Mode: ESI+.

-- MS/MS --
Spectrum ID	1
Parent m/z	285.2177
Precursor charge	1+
	123.1169: 10% (C9H15+ (C6H14N2O3 lost))
	126.9114: 1%
	128.0705: 2% (C6H10NO2+ (C9H19NO lost))
	140.1434: 12% (C9H18N+ (C6H11NO3 lost))
	184.1338: 13% (C10H18NO2+ (C5H11NO lost))
	212.1287: 9% (C11H18NO3+ (C4H11N lost))
	257.2227: 3% (C14H29N2O2+ (CO lost))
	268.1914: 3% (C15H26NO3+ (NH3 lost))
	285.2177: 100% (C15H29N2O3+ (precursor))
Result: Ion formula probably C15H29N2O3+. tR 0.8 min.

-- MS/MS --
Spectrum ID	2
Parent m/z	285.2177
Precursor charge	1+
	81.0702: 2% (C6H9+)
	123.1170: 12% (C9H15+ (C6H14N2O3 lost))
	140.1435: 11% (C9H18N+ (C6H11NO3 lost))
	166.1234: 2% (C10H16NO+ (C5H13NO2 lost))
	184.1335: 14% (C10H18NO2+ (C5H11NO lost))
	212.1283: 11% (C11H18NO3+ (C4H11N lost))
	257.2224: 6% (C14H29N2O2+ (CO lost))
	268.1916: 5% (C15H26NO3+ (NH3 lost))
	285.2176: 100% (C15H29N2O3+ (precursor))
Result: Ion formula probably C15H29N2O3+. tR 0.8 min.

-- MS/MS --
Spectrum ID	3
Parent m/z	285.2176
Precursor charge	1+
	81.0701: 2% (C6H9+)
	84.0808: 1% (C5H10N+)
	97.1199: 2%
	123.1172: 10% (C9H15+ (C6H14N2O3 lost))
	140.1436: 10% (C9H18N+ (C6H11NO3 lost))
	184.1339: 14% (C10H18NO2+ (C5H11NO lost))
	212.1289: 9% (C11H18NO3+ (C4H11N lost))
	228.8517: 2%
	257.2228: 6% (C14H29N2O2+ (CO lost))
	268.1916: 4% (C15H26NO3+ (NH3 lost))
	285.2176: 100% (C15H29N2O3+ (precursor))
Result: Ion formula probably C15H29N2O3+. tR 1.1 min.

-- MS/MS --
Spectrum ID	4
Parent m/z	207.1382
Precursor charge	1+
	95.0492: 10% (C6H7O+ (C7H12O lost))
	107.0854: 3%
	109.0650: 5% (C7H9O+ (C6H10O lost))
	137.0598: 20% (C8H9O2+ (C5H10 lost))
	147.1167: 4%
	151.0753: 3%
	163.1114: 2%
	165.1275: 100% (C11H17O+ (C2H2O lost))
	207.1382: 17% (C13H19O2+ (precursor))
Result: The ion is C13H19O2+. tR 3.8 min.

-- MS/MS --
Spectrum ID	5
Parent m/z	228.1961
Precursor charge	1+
	81.0701: 38% (C6H9+ (C7H17NO2 lost))
	83.0857: 35% (C6H11+ (C7H15NO2 lost))
	93.0699: 15% (C7H9+ (C6H17NO2 lost))
	95.0856: 100% (C7H11+ (C6H15NO2 lost))
	97.0649: 7% (C6H9O+ (C7H17NO lost))
	97.1013: 33% (C7H13+ (C6H13NO2 lost))
	105.0702: 7% (C8H9+ (C5H17NO2 lost))
	109.1013: 64% (C8H13+ (C5H13NO2 lost))
	111.0807: 10% (C7H11O+ (C6H15NO lost))
	119.0854: 15% (C9H11+ (C4H15NO2 lost))
	121.1015: 6% (C9H13+ (C4H13NO2 lost))
	123.1167: 9% (C9H15+ (C4H11NO2 lost))
	133.1013: 21% (C10H13+ (C3H13NO2 lost))
	137.0961: 9%
	147.1170: 9% (C11H15+ (C2H11NO2 lost))
	151.1485: 11% (C11H19+ (C2H7NO2 lost))
	163.9404: 7%
	175.1483: 75% (C13H19+ (2 H2O + NH3 lost))
	181.9510: 9%
	193.1586: 25% (C13H21O+ (H2O + NH3 lost))
	211.1693: 8% (C13H23O2+ (NH3 lost))
	228.1961: 14% (C13H26NO2+ (precursor))
Result: The ion is C13H26NO2+. Class: Fatty Acyls. tR 3.8 min.

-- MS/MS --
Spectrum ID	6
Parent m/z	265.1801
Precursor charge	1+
	95.0856: 12% (C7H11+ (C9H14O3 lost))
	109.1013: 20% (C8H13+ (C8H12O3 lost))
	121.0649: 12% (C8H9O+ (C8H16O2 lost))
	121.1013: 12% (C9H13+ (C7H12O3 lost))
	123.1168: 19% (C9H15+ (C7H10O3 lost))
	125.0602: 14% (C7H9O2+ (C9H16O lost))
	128.9537: 11%
	129.0545: 11% (C6H9O3+ (C10H16 lost))
	135.0806: 26% (C9H11O+ (C7H14O2 lost))
	149.0238: 17%
	163.0759: 18% (C10H11O2+ (C6H14O lost))
	165.1281: 11% (C11H17O+ (C5H8O2 lost))
	173.1331: 17% (C13H17+ (C3H8O3 lost))
	175.1121: 12% (C12H15O+ (C4H10O2 lost))
	177.0915: 18% (C11H13O2+ (C5H12O lost))
	187.1486: 17% (C14H19+ (C2H6O3 lost))
	191.1430: 62% (C13H19O+ (C3H6O2 lost))
	195.1010: 18% (C11H15O3+ (C5H10 lost))
	215.1438: 36% (C15H19O+ (CH6O2 lost))
	233.1536: 100% (C15H21O2+ (CH4O lost))
	247.1700: 25% (C16H23O2+ (H2O lost))
	265.1801: 33% (C16H25O3+ (precursor))
Result: Likely formula C16H24O3 ([M+H]+, ion C16H25O3+). tR 4.6 min.

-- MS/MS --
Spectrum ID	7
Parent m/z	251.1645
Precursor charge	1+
	93.0700: 6% (C7H9+ (C8H14O3 lost))
	95.0856: 7% (C7H11+ (C8H12O3 lost))
	109.1012: 5% (C8H13+ (C7H10O3 lost))
	119.0856: 6% (C9H11+ (C6H12O3 lost))
	121.0650: 16% (C8H9O+ (C7H14O2 lost))
	121.1012: 9% (C9H13+ (C6H10O3 lost))
	123.0803: 5% (C8H11O+ (C7H12O2 lost))
	133.1015: 5% (C10H13+ (C5H10O3 lost))
	135.0805: 12% (C9H11O+ (C6H12O2 lost))
	147.1170: 5% (C11H15+ (C4H8O3 lost))
	151.1124: 5% (C10H15O+ (C5H8O2 lost))
	159.0806: 5%
	163.0758: 14% (C10H11O2+ (C5H12O lost))
	173.1329: 10% (C13H17+ (C2H6O3 lost))
	177.0912: 9% (C11H13O2+ (C4H10O lost))
	181.0863: 27% (C10H13O3+ (C5H10 lost))
	187.1482: 5% (C14H19+ (CH2O2 + H2O lost))
	191.1430: 25% (C13H19O+ (C2H4O2 lost))
	195.1018: 6% (C11H15O3+ (C4H8 lost))
	215.1435: 19% (C15H19O+ (2 H2O lost))
	233.1538: 100% (C15H21O2+ (H2O lost))
	251.1641: 43% (C15H23O3+ (precursor))
Result: Likely formula C15H22O3 ([M+H]+, ion C15H23O3+). Class: Prenol lipids. tR 4.6 min.

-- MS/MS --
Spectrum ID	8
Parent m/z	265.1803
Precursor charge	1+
	95.0855: 10% (C7H11+ (C9H14O3 lost))
	109.1014: 12% (C8H13+ (C8H12O3 lost))
	119.0857: 11% (C9H11+ (C7H14O3 lost))
	121.0646: 14% (C8H9O+ (C8H16O2 lost))
	121.1014: 11% (C9H13+ (C7H12O3 lost))
	123.1170: 15% (C9H15+ (C7H10O3 lost))
	125.0598: 12% (C7H9O2+ (C9H16O lost))
	129.0548: 13% (C6H9O3+ (C10H16 lost))
	133.1014: 9% (C10H13+ (C6H12O3 lost))
	135.0804: 24% (C9H11O+ (C7H14O2 lost))
	163.0756: 20% (C10H11O2+ (C6H14O lost))
	173.1329: 14% (C13H17+ (C3H8O3 lost))
	175.1120: 11% (C12H15O+ (C4H10O2 lost))
	177.0914: 12% (C11H13O2+ (C5H12O lost))
	187.1483: 12% (C14H19+ (C2H6O3 lost))
	191.1432: 56% (C13H19O+ (C3H6O2 lost))
	195.1018: 14% (C11H15O3+ (C5H10 lost))
	207.1386: 8% (C13H19O2+ (C3H6O lost))
	215.1433: 42% (C15H19O+ (CH6O2 lost))
	233.1539: 100% (C15H21O2+ (CH4O lost))
	247.1696: 24% (C16H23O2+ (H2O lost))
	265.1804: 34% (C16H25O3+ (precursor))
Result: Likely formula C16H24O3 ([M+H]+, ion C16H25O3+). tR 4.7 min.

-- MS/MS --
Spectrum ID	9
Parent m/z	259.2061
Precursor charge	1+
	81.0701: 10% (C6H9+ (C12H18O lost))
	85.0650: 18% (C5H9O+ (C13H18 lost))
	95.0858: 13% (C7H11+ (C11H16O lost))
	105.0700: 12% (C8H9+ (C10H18O lost))
	107.0857: 15% (C8H11+ (C10H16O lost))
	109.1012: 14% (C8H13+ (C10H14O lost))
	111.0805: 16% (C7H11O+ (C11H16 lost))
	119.0857: 45% (C9H11+ (C9H16O lost))
	123.1170: 20% (C9H15+ (C9H12O lost))
	133.1012: 25% (C10H13+ (C8H14O lost))
	135.0807: 20% (C9H11O+ (C9H16 lost))
	145.1012: 24% (C11H13+ (C7H14O lost))
	147.1169: 13% (C11H15+ (C7H12O lost))
	159.1170: 23% (C12H15+ (C6H12O lost))
	161.1325: 22% (C12H17+ (C6H10O lost))
	171.1172: 16% (C13H15+ (C5H12O lost))
	175.1483: 100% (C13H19+ (C5H8O lost))
	185.1325: 15% (C14H17+ (C4H10O lost))
	201.1640: 23% (C15H21+ (C3H6O lost))
	203.1438: 9% (C14H19O+ (C4H8 lost))
	241.1953: 14% (C18H25+ (H2O lost))
	259.2059: 47% (C18H27O+ (precursor))
Result: The ion is C18H27O+. Class: Prenol lipids. tR 6.5 min.

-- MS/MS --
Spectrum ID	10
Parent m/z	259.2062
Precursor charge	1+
	85.0649: 16% (C5H9O+ (C13H18 lost))
	95.0856: 14% (C7H11+ (C11H16O lost))
	105.0702: 14% (C8H9+ (C10H18O lost))
	107.0858: 14% (C8H11+ (C10H16O lost))
	109.1013: 11% (C8H13+ (C10H14O lost))
	111.0806: 16% (C7H11O+ (C11H16 lost))
	119.0856: 40% (C9H11+ (C9H16O lost))
	123.1170: 19% (C9H15+ (C9H12O lost))
	133.1013: 23% (C10H13+ (C8H14O lost))
	135.0806: 15% (C9H11O+ (C9H16 lost))
	145.1014: 24% (C11H13+ (C7H14O lost))
	147.1171: 17% (C11H15+ (C7H12O lost))
	157.1014: 12% (C12H13+ (C6H14O lost))
	159.1173: 28% (C12H15+ (C6H12O lost))
	161.1328: 29% (C12H17+ (C6H10O lost))
	171.1175: 14% (C13H15+ (C5H12O lost))
	175.1483: 100% (C13H19+ (C5H8O lost))
	185.1331: 18% (C14H17+ (C4H10O lost))
	201.1641: 21% (C15H21+ (C3H6O lost))
	203.1438: 10% (C14H19O+ (C4H8 lost))
	241.1958: 13% (C18H25+ (H2O lost))
	259.2060: 36% (C18H27O+ (precursor))
Result: The ion is C18H27O+. Class: Prenol lipids. tR 6.7 min.

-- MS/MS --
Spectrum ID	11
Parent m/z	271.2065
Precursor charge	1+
	81.0702: 18% (C6H9+ (C13H18O lost))
	91.0543: 13% (C7H7+ (C12H20O lost))
	93.0700: 20% (C7H9+ (C12H18O lost))
	95.0856: 63% (C7H11+ (C12H16O lost))
	105.0700: 25% (C8H9+ (C11H18O lost))
	107.0857: 49% (C8H11+ (C11H16O lost))
	109.1014: 29% (C8H13+ (C11H14O lost))
	119.0855: 45% (C9H11+ (C10H16O lost))
	121.1013: 88% (C9H13+ (C10H14O lost))
	123.1170: 43% (C9H15+ (C10H12O lost))
	131.0857: 100% (C10H11+ (C9H16O lost))
	133.1012: 29% (C10H13+ (C9H14O lost))
	135.1170: 13% (C10H15+ (C9H12O lost))
	145.1011: 21% (C11H13+ (C8H14O lost))
	147.1170: 40% (C11H15+ (C8H12O lost))
	149.0964: 54% (C10H13O+ (C9H14 lost))
	157.1014: 27% (C12H13+ (C7H14O lost))
	159.1172: 18% (C12H15+ (C7H12O lost))
	175.1483: 21% (C13H19+ (C6H8O lost))
	187.1487: 13% (C14H19+ (C5H8O lost))
	197.1329: 27% (C15H17+ (C4H10O lost))
	271.2075: 16% (C19H27O+ (precursor))
Result: The ion is C19H27O+. tR 7.0 min.

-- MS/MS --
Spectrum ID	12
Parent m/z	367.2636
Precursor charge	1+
	93.0699: 42% (C7H9+)
	95.0853: 26% (C7H11+)
	105.0701: 34% (C8H9+)
	107.0856: 24% (C8H11+)
	109.0649: 17% (C7H9O+)
	119.0858: 29% (C9H11+)
	121.1014: 31% (C9H13+)
	131.0853: 19% (C10H11+)
	133.1015: 20% (C10H13+)
	135.0805: 29% (C9H11O+)
	145.1011: 26% (C11H13+)
	147.1174: 27% (C11H15+)
	149.0962: 23% (C10H13O+)
	157.1014: 39% (C12H13+)
	161.0966: 18% (C11H13O+)
	175.1484: 18% (C13H19+ (C12H16O2 lost))
	185.1330: 17% (C14H17+ (C11H18O2 lost))
	191.1432: 29% (C13H19O+ (C12H16O lost))
	203.1425: 28% (C14H19O+ (C11H16O lost))
	205.1588: 100% (C14H21O+ (C11H14O lost))
	218.1669: 25% (C15H22O+•)
	367.2643: 51% (C25H35O2+ (precursor))
Result: The ion is C25H35O2+. tR 7.5 min.

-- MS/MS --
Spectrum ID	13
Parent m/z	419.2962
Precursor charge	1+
	81.0701: 45% (C6H9+)
	93.0700: 54% (C7H9+)
	95.0856: 77% (C7H11+)
	105.0699: 53% (C8H9+)
	107.0855: 88% (C8H11+)
	109.0649: 66% (C7H9O+)
	109.1013: 28% (C8H13+)
	119.0856: 45% (C9H11+)
	121.1013: 72% (C9H13+)
	123.1168: 65% (C9H15+)
	131.0857: 29% (C10H11+)
	133.1012: 63% (C10H13+)
	135.0805: 37% (C9H11O+)
	135.1169: 100% (C10H15+)
	145.1014: 51% (C11H13+)
	147.0802: 25% (C10H11O+)
	157.1017: 43% (C12H13+)
	161.0962: 26% (C11H13O+)
	177.1643: 39% (C13H21+)
	183.1161: 25% (C14H15+)
	197.1321: 28% (C15H17+)
	209.1327: 31% (C16H17+)
Result: The ion is C29H39O2+. tR 7.6 min.

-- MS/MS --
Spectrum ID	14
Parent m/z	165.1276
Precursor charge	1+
	81.0702: 2%
	83.0605: 2%
	95.0492: 68% (C6H7O+ (C5H10 lost))
	95.0857: 2%
	105.0700: 3% (C8H9+ (C3H8O lost))
	107.0606: 2%
	107.0856: 9% (C8H11+ (C3H6O lost))
	109.0649: 20% (C7H9O+ (C4H8 lost))
	119.0857: 2%
	121.1011: 2%
	123.1168: 2%
	124.0869: 2%
	137.1328: 2%
	147.1169: 11% (C11H15+ (H2O lost))
	148.0874: 3%
	165.1275: 100% (C11H17O+ (precursor))
Result: The ion is C11H17O+. tR 7.7 min.

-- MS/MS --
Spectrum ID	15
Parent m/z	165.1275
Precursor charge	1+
	81.0700: 2%
	83.0604: 3%
	83.0856: 1%
	95.0493: 66% (C6H7O+ (C5H10 lost))
	95.0858: 2%
	105.0696: 2%
	107.0605: 3%
	107.0857: 9% (C8H11+ (C3H6O lost))
	109.0649: 22% (C7H9O+ (C4H8 lost))
	121.1013: 2%
	124.0871: 4%
	137.1326: 2%
	147.1171: 9% (C11H15+ (H2O lost))
	148.0868: 4%
	165.1275: 100% (C11H17O+ (precursor))
Result: The ion is C11H17O+. tR 7.8 min.

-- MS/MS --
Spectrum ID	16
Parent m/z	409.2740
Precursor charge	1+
	79.0545: 7% (C6H7+)
	81.0701: 8% (C6H9+)
	91.0544: 6% (C7H7+)
	93.0701: 14% (C7H9+)
	95.0493: 72% (C6H7O+)
	95.0857: 12% (C7H11+)
	105.0702: 20% (C8H9+)
	107.0857: 18% (C8H11+)
	109.0649: 32% (C7H9O+)
	109.1013: 8% (C8H13+)
	119.0856: 11% (C9H11+)
	121.0652: 6% (C8H9O+)
	121.1013: 9% (C9H13+)
	131.0856: 5% (C10H11+)
	133.1013: 4% (C10H13+)
	143.0857: 6% (C11H11+)
	145.1013: 9% (C11H13+)
	147.1172: 14% (C11H15+)
	157.1017: 6% (C12H13+)
	159.1172: 5% (C12H15+)
	165.1276: 100% (C11H17O+)
	368.2478: 5%
Result: Ion formula probably C27H37O3+. tR 7.8 min.

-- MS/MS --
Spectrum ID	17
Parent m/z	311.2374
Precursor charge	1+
	79.0545: 13% (C6H7+)
	81.0701: 55% (C6H9+)
	93.0700: 59% (C7H9+)
	95.0493: 29% (C6H7O+)
	95.0856: 48% (C7H11+)
	97.0648: 27% (C6H9O+)
	105.0702: 36% (C8H9+)
	107.0858: 27% (C8H11+)
	109.1015: 19% (C8H13+)
	119.0856: 30% (C9H11+ (C13H20O lost))
	121.1014: 39% (C9H13+ (C13H18O lost))
	123.0805: 17% (C8H11O+ (C14H20 lost))
	123.1169: 100% (C9H15+ (C13H16O lost))
	131.0858: 11% (C10H11+ (C12H20O lost))
	133.1016: 28% (C10H13+ (C12H18O lost))
	143.0860: 19% (C11H11+ (C11H20O lost))
	145.1013: 36% (C11H13+ (C11H18O lost))
	147.1170: 14% (C11H15+ (C11H16O lost))
	157.1018: 24% (C12H13+ (C10H18O lost))
	159.1168: 31% (C12H15+ (C10H16O lost))
	171.1163: 14% (C13H15+ (C9H16O lost))
	189.1276: 11% (C13H17O+ (C9H14 lost))
Result: The ion is C22H31O+. tR 7.9 min.

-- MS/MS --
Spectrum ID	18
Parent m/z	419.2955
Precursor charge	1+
	81.0701: 33% (C6H9+)
	93.0700: 20% (C7H9+)
	95.0855: 25% (C7H11+)
	105.0701: 22% (C8H9+)
	107.0857: 19% (C8H11+)
	109.0649: 44% (C7H9O+)
	119.0856: 23% (C9H11+)
	121.1011: 17% (C9H13+)
	123.1169: 80% (C9H15+)
	131.0856: 17% (C10H11+)
	133.1012: 16% (C10H13+)
	135.0804: 26% (C9H11O+)
	135.1170: 14% (C10H15+)
	143.0854: 14% (C11H11+)
	145.1015: 24% (C11H13+)
	147.1172: 14% (C11H15+)
	151.1119: 100% (C10H15O+)
	157.1015: 20% (C12H13+)
	161.0961: 14% (C11H13O+)
	171.1172: 18% (C13H15+)
	217.1587: 37% (C15H21O+)
	283.2061: 17% (C20H27O+ (C9H12O lost))
Result: The ion is C29H39O2+. tR 7.9 min.

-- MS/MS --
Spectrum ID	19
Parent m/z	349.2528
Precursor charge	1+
	81.0701: 38% (C6H9+)
	93.0700: 43% (C7H9+)
	95.0493: 27% (C6H7O+)
	95.0856: 91% (C7H11+)
	105.0700: 41% (C8H9+)
	107.0856: 41% (C8H11+)
	109.1013: 41% (C8H13+)
	119.0857: 60% (C9H11+)
	121.1013: 100% (C9H13+)
	123.1168: 71% (C9H15+)
	131.0858: 34% (C10H11+)
	133.1013: 40% (C10H13+)
	143.0853: 30% (C11H11+)
	145.1013: 45% (C11H13+)
	147.1172: 26% (C11H15+)
	157.1015: 61% (C12H13+ (C13H20O lost))
	159.1173: 23% (C12H15+ (C13H18O lost))
	171.1168: 23% (C13H15+ (C12H18O lost))
	195.1172: 23% (C15H15+ (C10H18O lost))
	197.1323: 25% (C15H17+ (C10H16O lost))
	209.1328: 34% (C16H17+ (C9H16O lost))
	227.1427: 28% (C16H19O+ (C9H14 lost))
Result: The ion is C25H33O+. tR 8.0 min.
Possible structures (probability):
  CC(C=O)=CC=CC=C(C)C=CC=C(C)C=CC1C(C)=CC(O)CC1(C)C as [M+H-H2O]+ (0.09)
  CC(C=O)=CC=CC=C(C)C=CC=C(C)C=CC1C(C)=CC=CC1(C)C as [M+H]+ (in silico) (0.04)
  CC(C)=CC=CC(C)=CC=CC(C)=CC=CC=C(C)C=CC=C(C)C=O as [M+H]+ (in silico) (0.03)
  other (0.84)

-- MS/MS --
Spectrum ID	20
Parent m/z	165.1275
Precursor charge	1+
	81.0700: 3% (C6H9+ (C5H8O lost))
	83.0605: 4%
	83.0857: 2%
	95.0493: 70% (C6H7O+ (C5H10 lost))
	95.0855: 3%
	105.0698: 2%
	107.0606: 5%
	107.0857: 9% (C8H11+ (C3H6O lost))
	109.0649: 22% (C7H9O+ (C4H8 lost))
	121.1012: 2%
	124.0871: 6%
	137.1324: 2%
	147.1170: 10% (C11H15+ (H2O lost))
	148.0869: 5%
	165.1275: 100% (C11H17O+ (precursor))
Result: The ion is C11H17O+. tR 8.6 min.

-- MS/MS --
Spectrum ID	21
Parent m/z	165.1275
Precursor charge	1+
	81.0702: 2%
	83.0607: 4%
	83.0858: 2%
	95.0493: 66% (C6H7O+ (C5H10 lost))
	95.0855: 2%
	105.0699: 2%
	107.0606: 5%
	107.0857: 10% (C8H11+ (C3H6O lost))
	109.0650: 19% (C7H9O+ (C4H8 lost))
	119.0858: 1%
	121.1014: 2%
	124.0872: 7%
	137.1328: 1%
	147.1170: 12% (C11H15+ (H2O lost))
	148.0872: 6%
	165.1275: 100% (C11H17O+ (precursor))
Result: The ion is C11H17O+. tR 8.7 min.

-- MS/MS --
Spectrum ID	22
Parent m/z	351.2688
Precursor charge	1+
	81.0701: 42% (C6H9+)
	93.0700: 28% (C7H9+)
	95.0856: 43% (C7H11+)
	97.0648: 13% (C6H9O+)
	105.0701: 29% (C8H9+)
	107.0857: 24% (C8H11+)
	109.1014: 22% (C8H13+)
	119.0857: 43% (C9H11+)
	121.1013: 32% (C9H13+)
	123.1169: 100% (C9H15+)
	131.0857: 22% (C10H11+)
	133.1013: 35% (C10H13+)
	135.0805: 18% (C9H11O+)
	143.0857: 15% (C11H11+)
	145.1014: 29% (C11H13+)
	147.1168: 16% (C11H15+)
	149.0963: 13% (C10H13O+)
	157.1012: 18% (C12H13+ (C13H22O lost))
	159.1173: 11% (C12H15+ (C13H20O lost))
	161.0963: 38% (C11H13O+ (C14H22 lost))
	169.1012: 15% (C13H13+ (C12H22O lost))
	171.1172: 11% (C13H15+ (C12H20O lost))
Result: The ion is C25H35O+. Class: Prenol lipids. tR 9.0 min.

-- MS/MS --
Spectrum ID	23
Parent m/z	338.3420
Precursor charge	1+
	81.0701: 33% (C6H9+)
	83.0857: 58% (C6H11+)
	85.1012: 16% (C6H13+)
	93.0699: 15% (C7H9+)
	95.0856: 39% (C7H11+)
	97.0649: 17% (C6H9O+)
	97.1013: 62% (C7H13+)
	100.0757: 19% (C5H10NO+)
	107.0854: 14% (C8H11+)
	109.1012: 23% (C8H13+)
	111.0806: 16% (C7H11O+)
	111.1169: 31% (C8H15+)
	114.0914: 22% (C6H12NO+)
	121.1013: 24% (C9H13+)
	123.1169: 15% (C9H15+)
	128.1070: 12% (C7H14NO+)
	135.1169: 31% (C10H15+)
	149.1327: 23% (C11H17+ (C11H27NO lost))
	163.1482: 11% (C12H19+ (C10H25NO lost))
	303.3050: 36% (C22H39+ (H2O + NH3 lost))
	321.3151: 38% (C22H41O+ (NH3 lost))
	338.3421: 100% (C22H44NO+ (precursor))
Result: The ion is C22H44NO+. Class: Fatty Acyls. May be an in-source fragment. tR 9.0 min.

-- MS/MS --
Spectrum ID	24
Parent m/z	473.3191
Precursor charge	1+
	104.8894: 3%
	153.8676: 4%
	165.0156: 4%
	184.8891: 7%
	200.9526: 10%
	249.0684: 23% (C13H14O3P+)
	252.8762: 4%
	305.1307: 49% (C17H22O3P+ (C12H24 lost))
	361.1931: 100% (C21H30O3P+ (C8H16 lost))
	417.2551: 39% (C25H38O3P+ (C4H8 lost))
	473.3137: 7% (C29H46O3P+ (precursor))
Result: Likely formula C29H45O3P ([M+H]+, ion C29H46O3P+). Class: Benzene and substituted derivatives. tR 9.1 min.
Possible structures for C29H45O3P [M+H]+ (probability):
  CC(C)(C)c1ccc(OP(C)(=O)Oc2ccc(C(C)(C)C)cc2C(C)(C)C)c(C(C)(C)C)c1 (0.25)
  bis(2,4-ditert-butylphenyl) methyl phosphite, COP(Oc1ccc(C(C)(C)C)cc1C(C)(C)C)Oc1ccc(C(C)(C)C)cc1C(C)(C)C (0.14)
  Cc1cc(C(C)(C)C)c(OP(O)Oc2ccc(C(C)(C)C)cc2C(C)(C)C)c(C(C)(C)C)c1 (0.11)
  other (0.50)

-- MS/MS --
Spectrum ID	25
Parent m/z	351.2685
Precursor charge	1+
	81.0701: 44% (C6H9+)
	93.0700: 53% (C7H9+)
	95.0856: 68% (C7H11+)
	105.0700: 58% (C8H9+)
	107.0856: 59% (C8H11+)
	109.1013: 69% (C8H13+)
	119.0856: 100% (C9H11+)
	121.1012: 69% (C9H13+)
	131.0856: 54% (C10H11+)
	133.1013: 62% (C10H13+)
	143.0857: 33% (C11H11+)
	145.1014: 64% (C11H13+)
	147.1170: 40% (C11H15+)
	157.1013: 61% (C12H13+ (C13H22O lost))
	159.1171: 35% (C12H15+ (C13H20O lost))
	161.0963: 81% (C11H13O+ (C14H22 lost))
	161.1325: 22% (C12H17+ (C13H18O lost))
	171.1172: 40% (C13H15+ (C12H20O lost))
	175.1483: 24% (C13H19+ (C12H16O lost))
	177.1636: 29% (C13H21+ (C12H14O lost))
	185.1326: 27% (C14H17+ (C11H18O lost))
	209.1328: 22% (C16H17+ (C9H18O lost))
Result: The ion is C25H35O+. Class: Prenol lipids. tR 9.1 min.

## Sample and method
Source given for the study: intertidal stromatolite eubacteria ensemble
Mass spectrometer: Q Exactive
Preparation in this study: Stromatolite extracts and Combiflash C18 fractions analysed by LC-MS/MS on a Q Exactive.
Sample metadata: setting: intertidal pool
Project: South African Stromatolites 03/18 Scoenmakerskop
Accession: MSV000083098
